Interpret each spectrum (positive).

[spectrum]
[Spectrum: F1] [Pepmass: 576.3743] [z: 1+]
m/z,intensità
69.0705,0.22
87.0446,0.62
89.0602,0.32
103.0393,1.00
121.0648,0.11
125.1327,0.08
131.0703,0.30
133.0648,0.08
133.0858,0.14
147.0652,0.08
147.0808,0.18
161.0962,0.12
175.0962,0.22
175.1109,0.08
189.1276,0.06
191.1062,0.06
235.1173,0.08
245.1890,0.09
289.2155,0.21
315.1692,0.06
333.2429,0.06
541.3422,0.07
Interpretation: C29H54NO10+; most likely C29H50O10 as [M+NH4]+. No structure assigned. RT = 5.2 min.
Fragment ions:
289.2155 C19H29O2+
235.1173 C10H19O6+
191.1062 C12H15O2+
189.1276 C13H17O+
175.0962 C8H15O4+
161.0962 C11H13O+
147.0808 C10H11O+
147.0652 C6H11O4+
133.0858 C6H13O3+
133.0648 C9H9O+
131.0703 C6H11O3+
125.1327 C9H17+
121.0648 C8H9O+
103.0393 C4H7O3+
89.0602 C4H9O2+
87.0446 C4H7O2+
69.0705 C5H9+

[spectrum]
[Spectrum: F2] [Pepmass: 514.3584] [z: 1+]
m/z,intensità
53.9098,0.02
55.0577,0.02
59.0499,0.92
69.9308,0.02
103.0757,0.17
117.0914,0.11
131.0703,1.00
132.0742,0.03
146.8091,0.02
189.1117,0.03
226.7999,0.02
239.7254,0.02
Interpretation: C24H52NO10+; most likely C24H48O10 as [M+NH4]+. No structure assigned. RT = 4.7 min.
Fragment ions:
131.0703 C6H11O3+
117.0914 C6H13O2+
103.0757 C5H11O2+
59.0499 C3H7O+
Structure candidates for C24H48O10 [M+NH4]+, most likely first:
16% CC(O)COC(C)COC(C)COC(C)COC(C)COC(C)COC(C)COC(C)C(=O)O (in silico)
8% CC(O)COC(C)COC(C)COC(C)C(=O)OC(C)COC(C)COC(C)COC(C)CO
4% CC(O)COC(C)COC(C)COC(C)COC(C)COC(C)COC(C)COCCC(=O)O
72% none of these

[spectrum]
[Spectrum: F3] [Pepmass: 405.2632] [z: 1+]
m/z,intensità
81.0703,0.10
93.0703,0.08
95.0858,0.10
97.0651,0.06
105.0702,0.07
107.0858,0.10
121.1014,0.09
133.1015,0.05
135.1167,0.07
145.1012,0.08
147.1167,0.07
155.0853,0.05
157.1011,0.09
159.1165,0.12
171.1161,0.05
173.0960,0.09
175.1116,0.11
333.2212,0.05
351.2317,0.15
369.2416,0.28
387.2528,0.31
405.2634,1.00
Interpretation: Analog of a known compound (CC(CCC(=O)O)C1CCC2C3C(=O)CC4CC(=O)CCC4(C)C3CCC12C); mass difference +15.9949, +O. (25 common, 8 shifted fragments) Likely C24H36O5, observed as [M+H]+. Probably an extra oxygen (hydroxylated or oxidized form); the site is not known. The link is tentative. RT = 4.4 min.
Fragment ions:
405.2634 C24H37O5+ (precursor)
387.2528 C24H35O4+ (H2O lost)
351.2317 C24H31O2+ (3 H2O lost)
333.2212 C24H29O+ (H8O4 lost)
175.1116 C12H15O+
173.0960 C12H13O+
159.1165 C12H15+
157.1011 C12H13+
147.1167 C11H15+
145.1012 C11H13+
135.1167 C10H15+
133.1015 C10H13+
121.1014 C9H13+
107.0858 C8H11+
105.0702 C8H9+
97.0651 C6H9O+
95.0858 C7H11+
93.0703 C7H9+
81.0703 C6H9+

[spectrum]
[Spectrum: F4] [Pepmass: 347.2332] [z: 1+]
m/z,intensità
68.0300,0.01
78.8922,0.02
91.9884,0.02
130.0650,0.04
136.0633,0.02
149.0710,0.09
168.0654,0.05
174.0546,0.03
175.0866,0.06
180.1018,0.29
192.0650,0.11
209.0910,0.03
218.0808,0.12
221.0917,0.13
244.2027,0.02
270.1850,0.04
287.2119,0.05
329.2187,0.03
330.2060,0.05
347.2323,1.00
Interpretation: C20H31N2O3+; most likely C20H30N2O3 as [M+H]+. No structure assigned. RT = 5.0 min.
Fragment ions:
347.2323 C20H31N2O3+ (precursor)
330.2060 C20H28NO3+ (NH3 lost)
287.2119 C18H27N2O+ (C2H4O2 lost)
270.1850 C18H24NO+ (C2H7NO2 lost)
221.0917 C11H13N2O3+ (C9H18 lost)
218.0808 C12H12NO3+ (C8H19N lost)
192.0650 C10H10NO3+ (C10H21N lost)
180.1018 C10H14NO2+ (C10H17NO lost)
175.0866 C10H11N2O+ (C10H20O2 lost)
174.0546 C10H8NO2+ (C10H23NO lost)
168.0654 C8H10NO3+ (C12H21N lost)
149.0710 C8H9N2O+ (C12H22O2 lost)
130.0650 C9H8N+

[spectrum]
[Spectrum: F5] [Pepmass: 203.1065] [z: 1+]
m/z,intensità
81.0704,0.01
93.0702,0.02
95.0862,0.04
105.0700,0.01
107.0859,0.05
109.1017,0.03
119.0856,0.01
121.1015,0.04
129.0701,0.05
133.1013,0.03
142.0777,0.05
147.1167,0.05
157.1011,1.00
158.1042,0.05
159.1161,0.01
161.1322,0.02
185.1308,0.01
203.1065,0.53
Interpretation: Composition C13H15O2+; not identified further. RT = 5.2 min.
Fragment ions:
203.1065 C13H15O2+ (precursor)
157.1011 C12H13+ (CH2O2 lost)
147.1167 C11H15+ (C2O2 lost)
129.0701 C10H9+ (C3H6O2 lost)
107.0859 C8H11+ (C5H4O2 lost)

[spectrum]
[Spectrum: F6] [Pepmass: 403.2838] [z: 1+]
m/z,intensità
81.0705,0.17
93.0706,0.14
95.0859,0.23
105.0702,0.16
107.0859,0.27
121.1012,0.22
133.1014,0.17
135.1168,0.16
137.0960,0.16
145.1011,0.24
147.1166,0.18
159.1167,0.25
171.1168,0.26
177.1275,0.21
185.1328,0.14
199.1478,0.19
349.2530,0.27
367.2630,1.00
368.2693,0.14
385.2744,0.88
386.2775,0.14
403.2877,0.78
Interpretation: Level 3: related to the [M+H-H2O]+ ion of a known compound, CC(CCC(=O)O)C1CCC2C3CC(=O)C4CC(O)CCC4(C)C3CCC12C, with +CH2O (+30.0106 Da). 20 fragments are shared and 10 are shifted. Ion formula C25H39O4+. Treat the relationship as a lead only. RT = 4.6 min.
Fragment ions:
403.2877 C25H39O4+ (precursor)
385.2744 C25H37O3+ (H2O lost)
367.2630 C25H35O2+ (2 H2O lost)
349.2530 C25H33O+ (3 H2O lost)
199.1478 C15H19+
185.1328 C14H17+
177.1275 C12H17O+
171.1168 C13H15+
159.1167 C12H15+
147.1166 C11H15+
145.1011 C11H13+
137.0960 C9H13O+
135.1168 C10H15+
133.1014 C10H13+
121.1012 C9H13+
107.0859 C8H11+
105.0702 C8H9+
95.0859 C7H11+

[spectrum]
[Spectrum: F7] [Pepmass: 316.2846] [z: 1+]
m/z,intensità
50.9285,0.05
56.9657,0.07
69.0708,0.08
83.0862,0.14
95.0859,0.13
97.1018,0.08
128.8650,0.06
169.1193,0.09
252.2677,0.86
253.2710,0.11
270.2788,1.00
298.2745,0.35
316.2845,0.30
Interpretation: C18H38NO3+; most likely C18H37NO3 as [M+H]+. No structure assigned. RT = 4.8 min.
Fragment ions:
316.2845 C18H38NO3+ (precursor)
298.2745 C18H36NO2+ (H2O lost)
270.2788 C17H36NO+ (CH2O2 lost)
97.1018 C7H13+
95.0859 C7H11+
83.0862 C6H11+
69.0708 C5H9+
Structure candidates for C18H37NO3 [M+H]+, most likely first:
30% 2-amino-3-hydroxyoctadecanoic acid, CCCCCCCCCCCCCCCC(O)C(N)C(=O)O
11% 2-amino-18-hydroxyoctadecanoic acid, NC(CCCCCCCCCCCCCCCCO)C(=O)O
6% 2-amino-12-hydroxyoctadecanoic acid, CCCCCCC(O)CCCCCCCCCC(N)C(=O)O
53% none of these

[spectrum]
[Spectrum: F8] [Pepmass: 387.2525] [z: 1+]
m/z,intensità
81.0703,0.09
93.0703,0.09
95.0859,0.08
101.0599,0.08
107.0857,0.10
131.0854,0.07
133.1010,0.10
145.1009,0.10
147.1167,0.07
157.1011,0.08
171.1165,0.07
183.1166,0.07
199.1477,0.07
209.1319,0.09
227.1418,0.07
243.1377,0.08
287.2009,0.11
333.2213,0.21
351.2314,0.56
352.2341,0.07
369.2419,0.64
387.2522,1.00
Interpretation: Level 3: related to the [M+H-2H2O]+ ion of 3alpha,6beta,7beta,12alpha-Tetrahydroxy-5beta-cholan-24-oic Acid, CC(CCC(=O)O)C1CCC2C3C(O)C(O)C4CC(O)CCC4(C)C3CC(O)C12C, with -H2 (-2.0157 Da). (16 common, 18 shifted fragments) Ion formula C24H35O4+. The formula is firmer than the structure. Possibly an in-source product of F3. RT = 4.5 min.
Fragment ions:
387.2522 C24H35O4+ (precursor)
369.2419 C24H33O3+ (H2O lost)
351.2314 C24H31O2+ (2 H2O lost)
333.2213 C24H29O+ (3 H2O lost)
243.1377 C16H19O2+ (C8H16O2 lost)
209.1319 C16H17+ (C8H18O4 lost)
199.1477 C15H19+ (C9H16O4 lost)
183.1166 C14H15+
171.1165 C13H15+
157.1011 C12H13+
147.1167 C11H15+
145.1009 C11H13+
133.1010 C10H13+
131.0854 C10H11+
107.0857 C8H11+
95.0859 C7H11+
93.0703 C7H9+

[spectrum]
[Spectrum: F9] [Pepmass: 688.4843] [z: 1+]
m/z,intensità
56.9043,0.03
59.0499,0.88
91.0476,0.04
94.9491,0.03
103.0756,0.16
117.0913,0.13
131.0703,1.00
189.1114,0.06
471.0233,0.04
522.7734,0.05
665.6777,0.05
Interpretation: C33H70NO13+; most likely C33H66O13 as [M+NH4]+. No structure assigned. Likely class: Organooxygen compounds. RT = 5.6 min.
Fragment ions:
131.0703 C6H11O3+
117.0913 C6H13O2+
103.0756 C5H11O2+
59.0499 C3H7O+
Structure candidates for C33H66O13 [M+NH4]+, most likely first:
10% CC(O)COC(C)COC(C)COC(C)COC(C)COC(C)COC(C)COC(C)COC(C)COC(C)COC(C)C(=O)O (in silico)
8% CC(O)COC(C)COC(C)COC(C)COC(C)COC(C)COC(C)COC(C)COC(C)COC(C)COCCC(=O)O
82% none of these

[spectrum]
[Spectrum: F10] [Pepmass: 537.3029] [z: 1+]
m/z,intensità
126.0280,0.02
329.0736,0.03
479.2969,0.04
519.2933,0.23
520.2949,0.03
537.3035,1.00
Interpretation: Composition C27H46NaO9+; not identified further. RT = 5.2 min.
Fragment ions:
537.3035 C27H46NaO9+ (precursor)
519.2933 C27H44NaO8+ (H2O lost)
479.2969 C25H44NaO7+ (C2H2O2 lost)

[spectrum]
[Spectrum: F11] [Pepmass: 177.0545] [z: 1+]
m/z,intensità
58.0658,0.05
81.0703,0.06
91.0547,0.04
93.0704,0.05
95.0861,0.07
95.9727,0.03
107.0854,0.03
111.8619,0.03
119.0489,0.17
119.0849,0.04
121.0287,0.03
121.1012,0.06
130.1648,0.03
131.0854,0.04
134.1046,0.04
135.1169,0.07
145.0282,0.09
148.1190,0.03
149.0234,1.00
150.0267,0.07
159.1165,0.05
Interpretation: Composition C10H9O3+; not identified further. RT = 5.0 min.
Fragment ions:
149.0234 C8H5O3+ (C2H4 lost)
145.0282 C9H5O2+ (CH4O lost)
119.0489 C8H7O+ (C2H2O2 lost)
93.0704 C7H9+ (C3O3 lost)
91.0547 C7H7+ (C3H2O3 lost)
Structure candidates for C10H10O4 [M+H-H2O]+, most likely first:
19% Monoethyl phthalate, CCOC(=O)c1ccccc1C(=O)O
81% none of these

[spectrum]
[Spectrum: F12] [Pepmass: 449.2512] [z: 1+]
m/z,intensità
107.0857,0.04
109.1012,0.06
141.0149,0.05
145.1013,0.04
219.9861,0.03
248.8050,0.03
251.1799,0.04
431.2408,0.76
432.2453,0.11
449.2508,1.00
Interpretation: C23H38NaO7+; most likely C23H38O7 as [M+Na]+. No structure assigned. RT = 5.1 min.
Fragment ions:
449.2508 C23H38NaO7+ (precursor)
431.2408 C23H36NaO6+ (H2O lost)
145.1013 C11H13+
109.1012 C8H13+
107.0857 C8H11+
Structure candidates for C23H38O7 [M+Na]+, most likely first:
10% CCCCCC(O)C=CC1C2CC(OO2)C1CC=CCCCC(=O)OCC(O)CO
7% 2-glyceryl-prostaglandin H2, CCCCCC(O)C=CC1C2CC(OO2)C1CC=CCCCC(=O)OC(CO)CO
5% Prostaglandin E2-1-glyceryl ester, CCCCCC(O)C=CC1C(O)CC(=O)C1CC=CCCCC(=O)OCC(O)CO
78% none of these

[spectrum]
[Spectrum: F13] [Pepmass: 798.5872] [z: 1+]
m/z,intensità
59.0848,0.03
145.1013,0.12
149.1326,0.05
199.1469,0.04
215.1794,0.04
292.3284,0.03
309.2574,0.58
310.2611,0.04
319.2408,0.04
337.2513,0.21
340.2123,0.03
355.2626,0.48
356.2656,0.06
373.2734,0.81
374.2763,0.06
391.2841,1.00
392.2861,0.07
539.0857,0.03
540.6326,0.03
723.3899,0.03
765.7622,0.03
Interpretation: Composition C48H80NO8+; not identified further. This ion alone may not settle the call. RT = 5.4 min.
Fragment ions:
391.2841 C24H39O4+
373.2734 C24H37O3+
355.2626 C24H35O2+
309.2574 C23H33+
149.1326 C11H17+
145.1013 C11H13+

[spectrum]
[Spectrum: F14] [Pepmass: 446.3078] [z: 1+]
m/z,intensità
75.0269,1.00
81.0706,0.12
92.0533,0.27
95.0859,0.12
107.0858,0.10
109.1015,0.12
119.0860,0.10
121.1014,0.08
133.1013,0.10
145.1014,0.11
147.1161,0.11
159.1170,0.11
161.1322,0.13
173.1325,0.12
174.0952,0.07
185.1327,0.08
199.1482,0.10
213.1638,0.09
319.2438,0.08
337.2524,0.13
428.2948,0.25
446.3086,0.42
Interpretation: Tentative composition C27H44NO2S+. RT = 4.8 min.
Fragment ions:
446.3086 C27H44NO2S+ (precursor)
337.2524 C24H33O+ (C3H11NOS lost)
319.2438 C24H31+ (C3H13NO2S lost)
213.1638 C16H21+
199.1482 C15H19+
185.1327 C14H17+
174.0952 C8H16NOS+
173.1325 C13H17+
161.1322 C12H17+
159.1170 C12H15+
147.1161 C11H15+
145.1014 C11H13+
133.1013 C10H13+
121.1014 C9H13+
119.0860 C9H11+
109.1015 C8H13+
107.0858 C8H11+
95.0859 C7H11+
92.0533 C3H10NS+
81.0706 C6H9+
75.0269 C3H7S+
Structure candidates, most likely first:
17% CSCCNC(=O)CCC(C)C1CCC2C3C(O)C(O)C4CC(O)CCC4(C)C3CCC12C as [M+H-2H2O]+
6% CSCCNC(=O)CCC(C)C1CCC2C3C(O)CC4CC(=O)CCC4(C)C3CCC12C as [M+H-H2O]+ (in silico)
77% none of these

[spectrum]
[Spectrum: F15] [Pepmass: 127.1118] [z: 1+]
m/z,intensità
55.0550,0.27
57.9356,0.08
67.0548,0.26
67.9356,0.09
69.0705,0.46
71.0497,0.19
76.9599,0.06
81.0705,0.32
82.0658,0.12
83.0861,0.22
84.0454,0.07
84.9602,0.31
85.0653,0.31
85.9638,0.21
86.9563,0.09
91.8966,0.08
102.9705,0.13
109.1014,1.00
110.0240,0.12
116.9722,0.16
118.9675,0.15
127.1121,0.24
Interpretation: Composition C8H15O+; not identified further. RT = 4.6 min.
Fragment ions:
127.1121 C8H15O+ (precursor)
109.1014 C8H13+ (H2O lost)
85.0653 C5H9O+ (C3H6 lost)
83.0861 C6H11+ (C2H4O lost)
81.0705 C6H9+ (C2H6O lost)
71.0497 C4H7O+ (C4H8 lost)
69.0705 C5H9+ (C3H6O lost)
67.0548 C5H7+ (C3H8O lost)
55.0550 C4H7+ (C4H8O lost)

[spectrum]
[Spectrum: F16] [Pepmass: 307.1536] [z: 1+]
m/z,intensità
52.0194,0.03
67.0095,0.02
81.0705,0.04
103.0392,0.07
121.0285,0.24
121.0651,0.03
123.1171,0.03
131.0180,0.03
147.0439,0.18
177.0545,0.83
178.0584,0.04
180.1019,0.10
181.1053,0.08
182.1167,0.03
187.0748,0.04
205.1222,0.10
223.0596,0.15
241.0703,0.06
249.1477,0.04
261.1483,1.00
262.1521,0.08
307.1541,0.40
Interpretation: Composition C17H23O5+; not identified further. RT = 4.4 min.
Fragment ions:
307.1541 C17H23O5+ (precursor)
261.1483 C16H21O3+ (CH2O2 lost)
223.0596 C11H11O5+ (C6H12 lost)
205.1222 C13H17O2+ (C4H6O3 lost)
187.0748 C12H11O2+ (C5H12O3 lost)
177.0545 C10H9O3+ (C7H14O2 lost)
147.0439 C9H7O2+ (C8H16O3 lost)
121.0285 C7H5O2+ (C10H18O3 lost)
103.0392 C4H7O3+

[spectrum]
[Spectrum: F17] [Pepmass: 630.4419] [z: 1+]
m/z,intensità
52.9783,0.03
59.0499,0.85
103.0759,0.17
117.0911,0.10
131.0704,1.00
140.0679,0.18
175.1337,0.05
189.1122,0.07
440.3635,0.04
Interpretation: C30H64NO12+; most likely C30H60O12 as [M+NH4]+. No structure assigned. RT = 5.3 min.
Fragment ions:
189.1122 C9H17O4+
175.1337 C9H19O3+
131.0704 C6H11O3+
117.0911 C6H13O2+
103.0759 C5H11O2+
59.0499 C3H7O+
Structure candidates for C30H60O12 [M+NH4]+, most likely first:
11% CC(O)COC(C)COC(C)COC(C)COC(C)COC(C)COC(C)COC(C)COC(C)COC(C)C(=O)O (in silico)
4% CC(O)COC(C)COC(C)COC(C)COC(C)COC(C)COC(C)COC(C)COC(C)COCCC(=O)O
85% none of these

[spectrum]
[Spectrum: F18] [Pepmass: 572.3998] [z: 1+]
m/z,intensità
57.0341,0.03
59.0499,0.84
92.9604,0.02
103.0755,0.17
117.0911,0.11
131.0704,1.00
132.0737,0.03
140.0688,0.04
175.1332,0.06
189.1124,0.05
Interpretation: C27H58NO11+; most likely C27H54O11 as [M+NH4]+. No structure assigned. RT = 5.0 min.
Fragment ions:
189.1124 C9H17O4+
175.1332 C9H19O3+
131.0704 C6H11O3+
117.0911 C6H13O2+
103.0755 C5H11O2+
59.0499 C3H7O+
Structure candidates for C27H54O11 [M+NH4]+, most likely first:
10% CC(O)COC(C)COC(C)COC(C)COC(C)COC(C)COC(C)COC(C)COC(C)C(=O)O (in silico)
8% CC(O)COC(C)COC(C)COC(C)C(=O)OC(C)COC(C)COC(C)COC(C)COC(C)CO
7% CC(O)COC(C)COC(C)COC(C)COC(C)COC(C)COC(C)COC(C)COCCC(=O)O
75% none of these

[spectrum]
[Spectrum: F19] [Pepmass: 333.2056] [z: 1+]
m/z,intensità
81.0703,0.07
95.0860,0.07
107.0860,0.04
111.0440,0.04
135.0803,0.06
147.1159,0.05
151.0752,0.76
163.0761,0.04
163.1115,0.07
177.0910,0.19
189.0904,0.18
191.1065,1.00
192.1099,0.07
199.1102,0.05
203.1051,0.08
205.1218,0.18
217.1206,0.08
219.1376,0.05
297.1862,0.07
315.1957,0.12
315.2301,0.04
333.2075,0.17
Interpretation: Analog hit: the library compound | CC1CCC(C(C)CCC=C(CO)CO)c2cc(CO)cc(O)c21 | [M+H-H2O]+ | delta +15.9949 | +O. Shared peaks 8, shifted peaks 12. That gives C20H29O4+. Treat the relationship as a lead only. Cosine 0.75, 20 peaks. RT = 5.1 min.
Fragment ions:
333.2075 C20H29O4+ (precursor)
315.1957 C20H27O3+ (H2O lost)
297.1862 C20H25O2+ (2 H2O lost)
219.1376 C14H19O2+ (C6H10O2 lost)
205.1218 C13H17O2+ (C7H12O2 lost)
191.1065 C12H15O2+ (C8H14O2 lost)
189.0904 C12H13O2+ (C8H16O2 lost)
177.0910 C11H13O2+ (C9H16O2 lost)
163.0761 C10H11O2+ (C10H18O2 lost)
151.0752 C9H11O2+ (C11H18O2 lost)
135.0803 C9H11O+ (C11H18O3 lost)
107.0860 C8H11+
95.0860 C7H11+
81.0703 C6H9+

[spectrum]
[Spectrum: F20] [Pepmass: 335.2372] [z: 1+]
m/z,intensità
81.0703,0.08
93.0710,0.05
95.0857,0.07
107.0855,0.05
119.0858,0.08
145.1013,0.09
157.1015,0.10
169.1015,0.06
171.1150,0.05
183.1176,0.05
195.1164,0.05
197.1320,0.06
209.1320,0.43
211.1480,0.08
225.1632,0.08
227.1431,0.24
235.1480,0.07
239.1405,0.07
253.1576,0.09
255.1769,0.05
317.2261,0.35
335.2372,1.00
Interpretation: Tentative composition C24H31O+. Possibly formed in the source. RT = 4.6 min.
Fragment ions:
335.2372 C24H31O+ (precursor)
317.2261 C24H29+ (H2O lost)
235.1480 C18H19+ (C6H12O lost)
227.1431 C16H19O+ (C8H12 lost)
225.1632 C17H21+ (C7H10O lost)
211.1480 C16H19+ (C8H12O lost)
209.1320 C16H17+ (C8H14O lost)
197.1320 C15H17+ (C9H14O lost)
195.1164 C15H15+ (C9H16O lost)
183.1176 C14H15+ (C10H16O lost)
169.1015 C13H13+ (C11H18O lost)
157.1015 C12H13+ (C12H18O lost)
145.1013 C11H13+ (C13H18O lost)
119.0858 C9H11+
107.0855 C8H11+
95.0857 C7H11+
93.0710 C7H9+
81.0703 C6H9+

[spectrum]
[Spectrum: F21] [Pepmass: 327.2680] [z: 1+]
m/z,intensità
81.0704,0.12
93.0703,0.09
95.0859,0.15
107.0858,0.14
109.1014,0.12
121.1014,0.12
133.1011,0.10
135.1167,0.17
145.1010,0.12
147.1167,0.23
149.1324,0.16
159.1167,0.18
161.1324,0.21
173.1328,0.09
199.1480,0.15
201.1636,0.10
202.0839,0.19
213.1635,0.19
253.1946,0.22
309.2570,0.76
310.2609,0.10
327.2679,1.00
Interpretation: Level 3: related to the [M+H-2H2O]+ ion of Lithocholic acid, CC(CCC(=O)O)C1CCC2C3CCC4CC(O)CCC4(C)C3CCC12C, with -CH2 (-14.0157 Da). (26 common, 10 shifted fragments) That gives C23H35O+. The link is tentative. RT = 4.5 min.
Fragment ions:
327.2679 C23H35O+ (precursor)
309.2570 C23H33+ (H2O lost)
253.1946 C19H25+ (C4H10O lost)
213.1635 C16H21+ (C7H14O lost)
201.1636 C15H21+ (C8H14O lost)
199.1480 C15H19+ (C8H16O lost)
173.1328 C13H17+ (C10H18O lost)
161.1324 C12H17+ (C11H18O lost)
159.1167 C12H15+ (C11H20O lost)
149.1324 C11H17+ (C12H18O lost)
147.1167 C11H15+ (C12H20O lost)
145.1010 C11H13+ (C12H22O lost)
135.1167 C10H15+ (C13H20O lost)
133.1011 C10H13+ (C13H22O lost)
121.1014 C9H13+
109.1014 C8H13+
107.0858 C8H11+
95.0859 C7H11+
93.0703 C7H9+
81.0704 C6H9+

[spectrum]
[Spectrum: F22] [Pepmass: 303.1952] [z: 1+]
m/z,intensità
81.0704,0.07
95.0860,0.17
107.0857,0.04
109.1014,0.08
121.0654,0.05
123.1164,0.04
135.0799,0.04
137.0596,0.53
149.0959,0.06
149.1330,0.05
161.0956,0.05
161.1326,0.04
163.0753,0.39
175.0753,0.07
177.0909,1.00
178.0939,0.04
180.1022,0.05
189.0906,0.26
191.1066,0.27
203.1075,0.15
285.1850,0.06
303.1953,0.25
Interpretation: Composition C19H27O3+; not identified further. Likely class: Steroids and steroid derivatives. RT = 5.5 min.
Fragment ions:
303.1953 C19H27O3+ (precursor)
285.1850 C19H25O2+ (H2O lost)
203.1075 C13H15O2+ (C6H12O lost)
191.1066 C12H15O2+ (C7H12O lost)
189.0906 C12H13O2+ (C7H14O lost)
177.0909 C11H13O2+ (C8H14O lost)
175.0753 C11H11O2+ (C8H16O lost)
163.0753 C10H11O2+ (C9H16O lost)
161.0956 C11H13O+ (C8H14O2 lost)
149.1330 C11H17+ (C8H10O3 lost)
149.0959 C10H13O+ (C9H14O2 lost)
137.0596 C8H9O2+ (C11H18O lost)
121.0654 C8H9O+ (C11H18O2 lost)
109.1014 C8H13+ (C11H14O3 lost)
107.0857 C8H11+ (C11H16O3 lost)
95.0860 C7H11+
81.0704 C6H9+

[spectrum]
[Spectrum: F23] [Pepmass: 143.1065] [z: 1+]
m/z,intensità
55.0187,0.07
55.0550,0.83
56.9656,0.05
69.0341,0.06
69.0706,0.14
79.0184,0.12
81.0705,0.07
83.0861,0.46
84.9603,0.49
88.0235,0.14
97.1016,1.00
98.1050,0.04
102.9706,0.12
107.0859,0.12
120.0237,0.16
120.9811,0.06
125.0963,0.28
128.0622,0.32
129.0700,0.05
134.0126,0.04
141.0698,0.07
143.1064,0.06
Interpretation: C8H15O2+; most likely C8H14O2 as [M+H]+. No structure assigned. RT = 4.4 min.
Fragment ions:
143.1064 C8H15O2+ (precursor)
125.0963 C8H13O+ (H2O lost)
107.0859 C8H11+ (2 H2O lost)
97.1016 C7H13+ (CH2O2 lost)
83.0861 C6H11+ (C2H4O2 lost)
81.0705 C6H9+ (C2H6O2 lost)
69.0706 C5H9+ (C3H6O2 lost)
69.0341 C4H5O+ (C4H10O lost)
55.0550 C4H7+ (C4H8O2 lost)
55.0187 C3H3O+ (C5H12O lost)
Structure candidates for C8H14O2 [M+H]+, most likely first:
11% CCCC1CCCC(=O)O1
8% gamma-Octanolactone, CCCCC1CCC(=O)O1
3% 4,7-dimethyloxepan-2-one, CC1CCC(C)OC(=O)C1
78% none of these

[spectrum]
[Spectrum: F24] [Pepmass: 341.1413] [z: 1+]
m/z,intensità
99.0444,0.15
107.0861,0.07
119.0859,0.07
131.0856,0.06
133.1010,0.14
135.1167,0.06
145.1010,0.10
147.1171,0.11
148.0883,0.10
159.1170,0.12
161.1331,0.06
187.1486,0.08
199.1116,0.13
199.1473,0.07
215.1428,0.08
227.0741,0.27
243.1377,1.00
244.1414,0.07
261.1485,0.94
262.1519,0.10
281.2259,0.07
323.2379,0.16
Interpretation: Composition C17H25O5S+; not identified further. This ion alone may not settle the call. RT = 4.4 min.
Fragment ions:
261.1485 C16H21O3+ (CH4O2S lost)
243.1377 C16H19O2+ (CH6O3S lost)
227.0741 C11H15O3S+ (C6H10O2 lost)
215.1428 C15H19O+ (C2H6O4S lost)
199.1116 C14H15O+ (C3H10O4S lost)
187.1486 C14H19+ (C3H6O5S lost)
161.1331 C12H17+ (C5H8O5S lost)
159.1170 C12H15+ (C5H10O5S lost)
148.0883 C10H12O+•
147.1171 C11H15+ (C6H10O5S lost)
145.1010 C11H13+ (C6H12O5S lost)
135.1167 C10H15+
133.1010 C10H13+
131.0856 C10H11+
119.0859 C9H11+
107.0861 C8H11+
99.0444 C5H7O2+

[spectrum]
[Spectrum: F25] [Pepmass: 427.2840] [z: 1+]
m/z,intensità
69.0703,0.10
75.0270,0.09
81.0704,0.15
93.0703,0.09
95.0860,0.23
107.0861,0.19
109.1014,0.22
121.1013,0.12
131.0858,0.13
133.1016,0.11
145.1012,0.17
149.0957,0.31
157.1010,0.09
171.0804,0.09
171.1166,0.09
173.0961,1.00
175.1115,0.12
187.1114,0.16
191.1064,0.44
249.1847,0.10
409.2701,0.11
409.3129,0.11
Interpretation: Composition C27H39O4+; not identified further. Likely class: Steroids and steroid derivatives. RT = 5.1 min.
Fragment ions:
249.1847 C16H25O2+ (C11H14O2 lost)
191.1064 C12H15O2+
187.1114 C13H15O+
175.1115 C12H15O+
173.0961 C12H13O+
171.1166 C13H15+
171.0804 C12H11O+
157.1010 C12H13+
149.0957 C10H13O+
145.1012 C11H13+
133.1016 C10H13+
131.0858 C10H11+
121.1013 C9H13+
109.1014 C8H13+
107.0861 C8H11+
95.0860 C7H11+
93.0703 C7H9+
81.0704 C6H9+
69.0703 C5H9+

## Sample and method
Organism: Rattus norvegicus
Instrument: Q Exactive
Preparation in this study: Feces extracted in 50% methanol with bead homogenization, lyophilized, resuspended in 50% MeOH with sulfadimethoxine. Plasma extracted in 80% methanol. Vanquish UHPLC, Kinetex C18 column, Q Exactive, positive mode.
Time: time point 3
Extract: methanol-water methanol-water (1:1)
Strain: Sprague Dawley
Sleep: ad libitum
Treatment: control diet
Method: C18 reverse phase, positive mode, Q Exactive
Material: feces
Latitude and longitude as deposited: 42.06 N, 87.67 W
Project: ONR Primary - Stool and Plasma
Keywords: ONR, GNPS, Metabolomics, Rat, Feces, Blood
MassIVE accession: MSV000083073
